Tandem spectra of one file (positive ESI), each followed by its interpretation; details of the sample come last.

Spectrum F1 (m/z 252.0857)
over 50%: 206.0810 [C11H12NO3+ (CH2O2 lost)]	252.0863 [precursor]. 10 to 50%: 97.0284 [C5H5O2+]	109.0284 [C6H5O2+]	168.0654 [C8H10NO3+ (C4H4O2 lost)]	178.0861 [C10H12NO2+ (C2H2O3 lost)]. up to 10%: 81.0335 [C5H5O+]	98.0600 [C5H8NO+]	104.1069	128.0704 [C6H10NO2+]	136.0390 [C7H6NO2+]	136.0615	144.0654	150.0912	156.0658 [C7H10NO3+ (C5H4O2 lost)]	188.0709	224.0913 [C11H14NO4+ (CO lost)].
Composition C12H14NO5+; not identified further. Estimated probability 0.99. Observed at 2.0 min.

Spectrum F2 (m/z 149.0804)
over 50%: 57.0338 [C3H5O+ (C3H8O3 lost)]	75.0441 [C3H7O2+ (C3H6O2 lost)]. 10 to 50%: 59.0494 [C3H7O+ (C3H6O3 lost)]	87.0440 [C4H7O2+ (C2H6O2 lost)]	97.0075	130.0079	131.0702 [C6H11O3+ (H2O lost)]	149.0811 [precursor]. up to 10%: 56.9651	83.0491 [C5H7O+ (CH6O3 lost)]	90.9032	101.0597 [C5H9O2+ (CH4O2 lost)]	105.9628	113.9636	120.0235	130.9664	131.0014	131.9293.
Composition C6H13O4+; not identified further. Estimated probability 0.99. Observed at 2.0 min.

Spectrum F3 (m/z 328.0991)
over 50%: 310.0891 [C12H17NNaO7+ (H2O lost)]	328.0999 [precursor]. 10 to 50%: 238.0684 [C9H13NNaO5+ (C3H6O3 lost)]. up to 10%: 166.0470	292.0789.
Ion C12H19NNaO8+, likely [M+Na]+ of C12H19NO8; structure open. Estimated probability 0.93. Observed at 2.1 min.

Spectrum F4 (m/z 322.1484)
over 50%: 258.1332 [C12H20NO5+ (CH2O2 + H2O lost)]. 10 to 50%: 72.0808 [C4H10N+]	125.0471 [C6H7NO2+•]	180.1018 [C10H14NO2+]	226.1068 [C11H16NO4+ (C2H8O4 lost)]	229.0184	276.1433 [C12H22NO6+ (CH2O2 lost)]	286.1279 [C13H20NO6+ (2 H2O lost)]	304.1385 [C13H22NO7+ (H2O lost)]. up to 10%: 85.0283 [C4H5O2+]	118.0863 [C5H12NO2+]	127.0391 [C6H7O3+]	130.0864 [C6H12NO2+]	198.1126 [C10H16NO3+]	208.0956	258.0049.
Ion C13H24NO8+, likely [M+H]+ of C13H23NO8; structure open. Class: Carboxylic acids and derivatives. Estimated probability 0.86. Observed at 2.1 min.

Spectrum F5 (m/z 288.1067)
over 50%: 97.0283 [C5H5O2+]	144.0654 [C6H10NO3+]. 10 to 50%: 98.0599 [C5H8NO+]	156.0654 [C7H10NO3+]	206.0810 [C11H12NO3+ (CH6O4 lost)]	240.0864 [C11H14NO5+ (CH4O2 lost)]	252.0863 [C12H14NO5+ (2 H2O lost)]	270.0966 [C12H16NO6+ (H2O lost)]. up to 10%: 109.0284 [C6H5O2+]	127.0388 [C6H7O3+]	128.0705 [C6H10NO2+]	168.0653 [C8H10NO3+]	178.0860 [C10H12NO2+]	194.0810.
Composition C12H18NO7+; not identified further. Estimated probability 0.99. Observed at 2.1 min.

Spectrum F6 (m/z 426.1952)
over 50%: 258.1332 [C12H20NO5+]	276.1438 [C12H22NO6+]. 10 to 50%: 73.0284 [C3H5O2+]	132.1018 [C6H14NO2+]	230.1384 [C11H20NO4+]. up to 10%: 57.0338	86.0964 [C5H12N+]	97.0285	115.0387	210.1119 [C11H16NO3+]	212.1280 [C11H18NO3+]	248.1489 [C11H22NO5+]	362.1800 [C16H28NO8+ (CH2O2 + H2O lost)].
Composition C17H32NO11+; not identified further. Estimated probability 1.00. Observed at 2.1 min.

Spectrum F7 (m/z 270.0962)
over 50%: 97.0283 [C5H5O2+]. 10 to 50%: 128.0704 [C6H10NO2+]	144.0654 [C6H10NO3+]	156.0654 [C7H10NO3+]. up to 10%: 98.0600 [C5H8NO+]	109.0283	127.0389 [C6H7O3+]	177.0069	194.0811 [C10H12NO3+ (C2H4O3 lost)]	206.0811 [C11H12NO3+ (CH2O2 + H2O lost)]	240.0864 [C11H14NO5+ (CH2O lost)]	252.0863 [C12H14NO5+ (H2O lost)]	270.0963 [precursor].
Composition C12H16NO6+; not identified further. Estimated probability 0.99. Observed at 2.1 min.

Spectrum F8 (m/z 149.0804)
over 50%: 57.0338 [C3H5O+ (C3H8O3 lost)]	75.0440 [C3H7O2+ (C3H6O2 lost)]. 10 to 50%: 59.0494 [C3H7O+ (C3H6O3 lost)]	87.0440 [C4H7O2+ (C2H6O2 lost)]	97.0076	101.0598 [C5H9O2+ (CH4O2 lost)]	131.0702 [C6H11O3+ (H2O lost)]	149.0810 [precursor]. up to 10%: 56.9651	83.0492 [C5H7O+ (CH6O3 lost)]	107.9504	113.9638	120.0236	121.0282	130.0080	130.9664	131.0019	131.9298.
Composition C6H13O4+; not identified further. Estimated probability 0.99. Observed at 2.1 min.

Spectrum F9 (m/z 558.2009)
over 50%: 246.0970 [C10H16NO6+]	276.1438 [C12H22NO6+]	390.1387 [C16H24NO10+]	408.1478. 10 to 50%: 73.0284 [C3H5O2+]	97.0284 [C5H5O2+]	115.0392 [C5H7O3+]	228.0859 [C10H14NO5+]	258.1329 [C12H20NO5+]	264.1072 [C10H18NO7+]	302.0872 [C12H16NO8+]	342.1175	354.1180	372.1289	522.1812 [C21H32NO14+ (2 H2O lost)]	540.1921 [C21H34NO15+ (H2O lost)]. up to 10%: 57.0338 [C3H5O+]	230.1383 [C11H20NO4+].
Composition C21H36NO16+; not identified further. Estimated probability 0.99. Observed at 2.2 min.

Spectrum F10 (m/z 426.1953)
over 50%: 258.1332 [C12H20NO5+]	276.1437 [C12H22NO6+]. 10 to 50%: 73.0284 [C3H5O2+]	230.1384 [C11H20NO4+]. up to 10%: 132.1018 [C6H14NO2+]	210.1124	246.0967	248.1491 [C11H22NO5+]	362.1800 [C16H28NO8+ (CH2O2 + H2O lost)]	390.1367.
Ion C17H32NO11+, likely [M+H]+ of C17H31NO11; structure open. Estimated probability 0.97. Observed at 2.2 min.

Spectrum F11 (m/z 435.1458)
over 50%: 273.0940 [C10H18NaO7+]	435.1470 [precursor]. 10 to 50%: 255.0837 [C10H16NaO6+]. up to 10%: 203.0523 [C6H12NaO6+].
Ion C16H28NaO12+, likely [M+Na]+ of C16H28O12; structure open. Estimated probability 0.99. Observed at 2.2 min.

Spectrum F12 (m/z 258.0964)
over 50%: 144.0654 [C6H10NO3+]. 10 to 50%: 97.0283 [C5H5O2+]	98.0599 [C5H8NO+]	156.0655 [C7H10NO3+]	194.0810 [C10H12NO3+ (CH2O2 + H2O lost)]	240.0863 [C11H14NO5+ (H2O lost)]. up to 10%: 73.0284	104.1068	128.0702 [C6H10NO2+]	149.0124	166.0860 [C9H12NO2+ (C2H4O4 lost)]	176.0704 [C10H10NO2+ (CH6O4 lost)]	212.0621	212.1275	222.0750 [C11H12NO4+ (2 H2O lost)]	258.0974 [precursor].
Ion C11H16NO6+, likely [M+H]+ of C11H15NO6; structure open. Estimated probability 0.97. Observed at 2.2 min.

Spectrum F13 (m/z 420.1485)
over 50%: 144.0654 [C6H10NO3+]	252.0858 [C12H14NO5+]. 10 to 50%: 73.0283 [C3H5O2+]	97.0282 [C5H5O2+]	156.0654 [C7H10NO3+]	240.0867 [C11H14NO5+]	270.0965 [C12H16NO6+]. up to 10%: 109.0284 [C6H5O2+]	127.0388	171.1377 [C10H19O2+]	206.0811 [C11H12NO3+]	288.1064.
Composition C17H26NO11+; not identified further. Estimated probability 0.93. Observed at 2.2 min.

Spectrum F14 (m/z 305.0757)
over 50%: 158.0599 [C10H8NO+]. 10 to 50%: 146.0598 [C9H8NO+]	173.0708 [C10H9N2O+]	259.0709 [C13H11N2O4+ (CH2O2 lost)]. up to 10%: 130.0650 [C9H8N+]	174.0548 [C10H8NO2+]	180.1019	201.0655 [C11H9N2O2+]	202.0496 [C11H8NO3+].
Ion C14H13N2O6+, likely [M+H]+ of C14H12N2O6; structure open. Estimated probability 0.89. Observed at 2.2 min.

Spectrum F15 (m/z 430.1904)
over 50%: 71.0492 [C4H7O+]	127.0389 [C6H7O3+]	233.1018 [C10H17O6+]. 10 to 50%: 85.0283 [C4H5O2+]	109.0288 [C6H5O2+]	145.0498 [C6H9O4+]	155.0709 [C8H11O3+]	197.0814 [C10H13O4+]	215.0917 [C10H15O5+]. up to 10%: 69.0338 [C4H5O+]	72.0812	73.0285 [C3H5O2+]	73.0650 [C4H9O+]	97.0288 [C5H5O2+]	98.9839	116.0704	294.3367	345.1443.
Ion C16H32NO12+, likely [M+NH4]+ of C16H28O12; structure open. Class: Organooxygen compounds. Estimated probability 0.95. Observed at 2.3 min.
Chance of each structure for C16H28O12 [M+NH4]+: CC(C)C(=O)OCC1OC(OC2OC(CO)C(O)C(O)C2O)C(O)C(O)C1O 0.12 | CC(C)C(=O)OC1C(OC2OC(CO)C(O)C(O)C2O)OC(CO)C(O)C1O 0.10 | CC(C)C(=O)OCC1(OC2OC(CO)C(O)C(O)C2O)OC(CO)C(O)C1O 0.08 | CC(C)C(=O)OC1C(CO)OC(OC2(CO)OC(CO)C(O)C2O)C(O)C1O 0.08 | CCCC(=O)OCC1OC(OC2(CO)OC(CO)C(O)C2O)C(O)C(O)C1O 0.08 | none of these 0.54

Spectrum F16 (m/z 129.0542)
over 50%: 57.0338 [C3H5O+ (C3H4O2 lost)]	129.0546 [precursor]. 10 to 50%: 55.0182 [C3H3O+ (C3H6O2 lost)]	73.0284 [C3H5O2+ (C3H4O lost)]	84.0149	86.0115	93.0202	97.0075	112.0996. up to 10%: 55.0546 [C4H7+ (C2H2O3 lost)]	82.0650	83.0491 [C5H7O+ (CH2O2 lost)]	83.0856	84.0441	85.0173	86.0062	95.0169	101.0595 [C5H9O2+ (CO lost)].
Composition C6H9O3+; not identified further. Estimated probability 0.99. Observed at 2.3 min.

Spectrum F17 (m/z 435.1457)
over 50%: 273.0940 [C10H18NaO7+]. 10 to 50%: 185.0419 [C6H10NaO5+]	435.1462 [precursor]. up to 10%: 86.0965	203.0521 [C6H12NaO6+].
Ion C16H28NaO12+, likely [M+Na]+ of C16H28O12; structure open. Estimated probability 0.99. Observed at 2.3 min.
Chance of each structure for C16H28O12 [M+Na]+: CCCC(=O)OCC1OC(OC2(CO)OC(CO)C(O)C2O)C(O)C(O)C1O 0.05 | CC(C)C(=O)OCC1OC(OC2(CO)OC(CO)C(O)C2O)C(O)C(O)C1O 0.03 | CC(C)C(=O)OCC1(OC2OC(CO)C(O)C(O)C2O)OC(CO)C(O)C1O 0.03 | none of these 0.89

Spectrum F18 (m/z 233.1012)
over 50%: 97.0283 [C5H5O2+]. 10 to 50%: 69.0335 [C4H5O+]	71.0491 [C4H7O+]	99.0439 [C5H7O2+]	109.0283 [C6H5O2+]	127.0388 [C6H7O3+]. up to 10%: 73.0284	81.0334 [C5H5O+]	85.0284 [C4H5O2+]	89.0596 [C4H9O2+]	145.0494 [C6H9O4+ (C4H8O2 lost)]	233.1015 [precursor].
Composition C10H17O6+; not identified further. Estimated probability 1.00. Observed at 2.3 min.

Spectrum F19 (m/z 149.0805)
over 50%: 57.0338 [C3H5O+ (C3H8O3 lost)]	75.0440 [C3H7O2+ (C3H6O2 lost)]. 10 to 50%: 59.0495 [C3H7O+ (C3H6O3 lost)]	87.0441 [C4H7O2+ (C2H6O2 lost)]	97.0074	101.0597 [C5H9O2+ (CH4O2 lost)]	120.0233	130.0080	131.0704 [C6H11O3+ (H2O lost)]	149.0811 [precursor]. up to 10%: 56.9651	83.0493 [C5H7O+ (CH6O3 lost)]	84.0445	107.9599	121.0283	121.0650	122.0192	130.9663.
Composition C6H13O4+; not identified further. Estimated probability 0.99. Observed at 2.3 min.

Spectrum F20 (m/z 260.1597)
over 50%: 132.1018 [C6H14NO2+]	197.1283 [C10H17N2O2+ (CH5NO2 lost)]	242.1498 [C11H20N3O3+ (H2O lost)]. 10 to 50%: 83.0603 [C4H7N2+]	84.0443 [C4H6NO+]	86.0963 [C5H12N+]	149.0121	196.1466	214.1434	243.1337 [C11H19N2O4+ (NH3 lost)]. up to 10%: 101.0708 [C4H9N2O+]	120.0808 [C8H10N+]	128.0707 [C6H10NO2+]	129.0658 [C5H9N2O2+]	141.0659 [C6H9N2O2+]	143.1177 [C7H15N2O+]	184.9884	223.0478.
Ion C11H22N3O4+, likely [M+H]+ of C11H21N3O4; structure open. Class: Carboxylic acids and derivatives. Estimated probability 0.95. Observed at 2.4 min.
Chance of each structure for C11H21N3O4 [M+H]+: Gln-Ile, CCC(C)C(NC(=O)C(N)CCC(N)=O)C(=O)O 0.10 | Gln-Leu, CC(C)CC(NC(=O)C(N)CCC(N)=O)C(=O)O 0.06 | none of these 0.84

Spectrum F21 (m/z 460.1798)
over 50%: 292.1176 [C15H18NO5+]	310.1280 [C15H20NO6+]. 10 to 50%: 73.0285 [C3H5O2+]	166.0859 [C9H12NO2+]	264.1227 [C14H18NO4+]. up to 10%: 97.0284	120.0808	244.0944	282.1338 [C14H20NO5+].
Composition C20H30NO11+; not identified further. Estimated probability 0.99. Observed at 2.4 min.

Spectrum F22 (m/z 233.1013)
over 50%: 69.0335 [C4H5O+]	71.0491 [C4H7O+]	97.0283 [C5H5O2+]	127.0389 [C6H7O3+]. 10 to 50%: 74.0600	81.0334 [C5H5O+]	85.0283 [C4H5O2+]	89.0596 [C4H9O2+]	99.0440 [C5H7O2+]	109.0284 [C6H5O2+]	132.1016	145.0494 [C6H9O4+ (C4H8O2 lost)]. up to 10%: 61.0286 [C2H5O2+]	86.0965	151.9769	187.1444	215.0916 [C10H15O5+ (H2O lost)]	233.1024 [precursor].
Composition C10H17O6+; not identified further. Estimated probability 1.00. Observed at 2.4 min.

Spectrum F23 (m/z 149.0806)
over 50%: 57.0338 [C3H5O+ (C3H8O3 lost)]	75.0440 [C3H7O2+ (C3H6O2 lost)]. 10 to 50%: 59.0493 [C3H7O+ (C3H6O3 lost)]	87.0440 [C4H7O2+ (C2H6O2 lost)]	97.0075	101.0598 [C5H9O2+ (CH4O2 lost)]	120.0237	130.0077	131.0703 [C6H11O3+ (H2O lost)]	149.0814 [precursor]. up to 10%: 83.0491 [C5H7O+ (CH6O3 lost)]	88.0757	93.0699	107.9598	121.0284	125.9611	130.9669	131.0020.
Composition C6H13O4+; not identified further. Estimated probability 0.99. Observed at 2.4 min.

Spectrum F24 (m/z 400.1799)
over 50%: 97.0283 [C5H5O2+]	115.0389 [C5H7O3+]. 10 to 50%: 69.0337 [C4H5O+]	71.0492 [C4H7O+]	85.0286 [C4H5O2+]	86.0963	127.0389 [C6H7O3+]	145.0500 [C6H9O4+]	157.1339	185.0810 [C9H13O4+]	203.0910 [C9H15O5+]	233.1016 [C10H17O6+]. up to 10%: 72.0807	73.0285 [C3H5O2+]	120.0809	189.8472	215.0910 [C10H15O5+]	315.1335.
Ion C15H30NO11+, likely [M+NH4]+ of C15H26O11; structure open. Estimated probability 0.95. Observed at 2.5 min.

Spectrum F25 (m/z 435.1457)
over 50%: 273.0940 [C10H18NaO7+]. 10 to 50%: 185.0420 [C6H10NaO5+]	203.0524 [C6H12NaO6+]	435.1459 [precursor]. up to 10%: 158.0809.
Ion C16H28NaO12+, likely [M+Na]+ of C16H28O12; structure open. Estimated probability 0.99. Observed at 2.5 min.
Chance of each structure for C16H28O12 [M+Na]+: CCCC(=O)OCC1OC(OC2(CO)OC(CO)C(O)C2O)C(O)C(O)C1O 0.05 | CC(C)C(=O)OCC1OC(OC2(CO)OC(CO)C(O)C2O)C(O)C(O)C1O 0.03 | CC(C)C(=O)OCC1(OC2OC(CO)C(O)C(O)C2O)OC(CO)C(O)C1O 0.03 | none of these 0.89

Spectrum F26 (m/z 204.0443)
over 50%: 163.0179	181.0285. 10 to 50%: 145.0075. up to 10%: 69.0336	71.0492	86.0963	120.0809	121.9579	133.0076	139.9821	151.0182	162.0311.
Unknown. Observed at 2.5 min.

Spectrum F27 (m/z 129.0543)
over 50%: 57.0338 [C3H5O+ (C3H4O2 lost)]	129.0545 [precursor]. 10 to 50%: 55.0181 [C3H3O+ (C3H6O2 lost)]	55.0545 [C4H7+ (C2H2O3 lost)]	73.0283 [C3H5O2+ (C3H4O lost)]	84.0149	84.0443	86.0114	93.0202	95.0165	97.0075	112.0993. up to 10%: 56.9651	83.0491 [C5H7O+ (CH2O2 lost)]	83.0854	84.0809	86.0063	101.0598 [C5H9O2+ (CO lost)].
Composition C6H9O3+; not identified further. Estimated probability 0.99. Observed at 2.5 min.

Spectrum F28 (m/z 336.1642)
over 50%: 272.1488 [C13H22NO5+ (CH2O2 + H2O lost)]. 10 to 50%: 86.0964 [C5H12N+]	125.0470 [C6H7NO2+•]	194.1174 [C11H16NO2+]	212.1275 [C11H18NO3+]	240.1225 [C12H18NO4+ (C2H8O4 lost)]	290.1591 [C13H24NO6+ (CH2O2 lost)]	300.1439 [C14H22NO6+ (2 H2O lost)]	318.1542 [C14H24NO7+ (H2O lost)]. up to 10%: 85.0286 [C4H5O2+]	127.0391 [C6H7O3+]	128.1072	132.1018 [C6H14NO2+]	144.1020 [C7H14NO2+]	185.0679	222.1119 [C12H16NO3+]	254.1388 [C13H20NO4+ (CH6O4 lost)]	290.1235 [C12H20NO7+ (C2H6O lost)].
Ion C14H26NO8+, likely [M+H]+ of C14H25NO8; structure open. Class: Carboxylic acids and derivatives. Estimated probability 0.99. Observed at 2.5 min.

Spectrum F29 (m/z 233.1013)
over 50%: 71.0492 [C4H7O+]	97.0283 [C5H5O2+]	109.0284 [C6H5O2+]. 10 to 50%: 69.0335 [C4H5O+]	81.0335 [C5H5O+]	85.0284 [C4H5O2+]	89.0596 [C4H9O2+]	99.0439 [C5H7O2+]	127.0389 [C6H7O3+]	233.1017 [precursor]. up to 10%: 61.0286 [C2H5O2+]	73.0284 [C3H5O2+]	86.0964	87.0998	145.0496 [C6H9O4+ (C4H8O2 lost)]	151.9764	163.9763	215.0908.
Composition C10H17O6+; not identified further. Estimated probability 1.00. Observed at 2.5 min.

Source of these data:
Organism: Varecia variegata
Acquired on: Q Exactive
Run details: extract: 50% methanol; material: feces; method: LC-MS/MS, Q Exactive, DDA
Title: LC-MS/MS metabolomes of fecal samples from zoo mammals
